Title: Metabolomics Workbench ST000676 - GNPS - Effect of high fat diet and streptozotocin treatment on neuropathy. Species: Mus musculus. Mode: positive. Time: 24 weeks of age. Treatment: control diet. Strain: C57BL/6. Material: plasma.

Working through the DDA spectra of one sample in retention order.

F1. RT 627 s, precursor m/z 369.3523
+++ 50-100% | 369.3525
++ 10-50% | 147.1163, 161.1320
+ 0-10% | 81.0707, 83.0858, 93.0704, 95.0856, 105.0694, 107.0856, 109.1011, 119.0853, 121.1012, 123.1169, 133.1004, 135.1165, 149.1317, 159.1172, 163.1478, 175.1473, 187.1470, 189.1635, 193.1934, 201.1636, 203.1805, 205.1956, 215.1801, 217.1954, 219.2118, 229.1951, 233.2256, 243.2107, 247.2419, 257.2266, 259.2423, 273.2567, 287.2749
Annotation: Composition C27H45+; not identified further. Likely class: Steroids and steroid derivatives. Confidence 1.00.
Fragment ions: 81.0707 C6H9+; 83.0858 C6H11+; 93.0704 C7H9+; 95.0856 C7H11+; 105.0694 C8H9+; 107.0856 C8H11+; 109.1011 C8H13+; 119.0853 C9H11+; 121.1012 C9H13+; 123.1169 C9H15+; 133.1004 C10H13+; 135.1165 C10H15+; 147.1163 C11H15+; 149.1317 C11H17+; 159.1172 C12H15+; 161.1320 C12H17+; 163.1478 C12H19+; 175.1473 C13H19+; 187.1470 C14H19+; 189.1635 C14H21+; 201.1636 C15H21+; 203.1805 C15H23+; 205.1956 C15H25+; 215.1801 C16H23+; 217.1954 C16H25+; 219.2118 C16H27+; 229.1951 C17H25+; 233.2256 C17H29+; 243.2107 C18H27+; 247.2419 C18H31+; 257.2266 C19H29+; 259.2423 C19H31+; 273.2567 C20H33+; 287.2749 C21H35+; 369.3525 C27H45+ precursor

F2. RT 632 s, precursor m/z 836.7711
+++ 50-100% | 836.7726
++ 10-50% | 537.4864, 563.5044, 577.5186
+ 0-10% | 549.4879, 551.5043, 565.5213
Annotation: Level 3: TG 49:1 | C52H98O6 | [M+NH4]+.
Fragment ions: 537.4864 C34H65O4+; 549.4879 C35H65O4+; 551.5043 C35H67O4+; 563.5044 C36H67O4+; 565.5213 C36H69O4+; 577.5186 C37H69O4+; 836.7726 C52H102NO6+ precursor

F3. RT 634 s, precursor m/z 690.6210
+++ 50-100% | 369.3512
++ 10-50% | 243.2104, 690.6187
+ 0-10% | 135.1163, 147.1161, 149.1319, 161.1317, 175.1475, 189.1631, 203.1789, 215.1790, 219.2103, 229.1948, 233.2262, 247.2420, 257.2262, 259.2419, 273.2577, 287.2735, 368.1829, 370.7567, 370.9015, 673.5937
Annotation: Fragments are those of a cholesteryl ester. Mass fits CE 20:4, C47H76O2, as [M+NH4]+.
Fragment ions: 135.1163 C10H15+; 147.1161 C11H15+; 149.1319 C11H17+; 161.1317 C12H17+; 175.1475 C13H19+; 189.1631 C14H21+; 203.1789 C15H23+; 215.1790 C16H23+; 219.2103 C16H27+; 229.1948 C17H25+; 233.2262 C17H29+; 243.2104 C18H27+; 247.2420 C18H31+; 257.2262 C19H29+; 259.2419 C19H31+; 273.2577 C20H33+; 287.2735 C21H35+; 369.3512 C27H45+; 673.5937 C47H77O2+; 690.6187 C47H80NO2+ precursor

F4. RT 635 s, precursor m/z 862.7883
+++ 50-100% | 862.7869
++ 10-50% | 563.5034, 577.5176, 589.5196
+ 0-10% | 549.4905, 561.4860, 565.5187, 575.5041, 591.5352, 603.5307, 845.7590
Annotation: triacylglycerol; TG 51:2; C54H100O6; [M+NH4]+.
Fragment ions: 549.4905 C35H65O4+; 561.4860 C36H65O4+; 563.5034 C36H67O4+; 565.5187 C36H69O4+; 575.5041 C37H67O4+; 577.5176 C37H69O4+; 589.5196 C38H69O4+; 591.5352 C38H71O4+; 603.5307 C39H71O4+; 845.7590 C54H101O6+; 862.7869 C54H104NO6+ precursor

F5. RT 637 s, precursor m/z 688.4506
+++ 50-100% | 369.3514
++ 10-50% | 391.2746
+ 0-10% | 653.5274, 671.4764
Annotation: Not annotated.
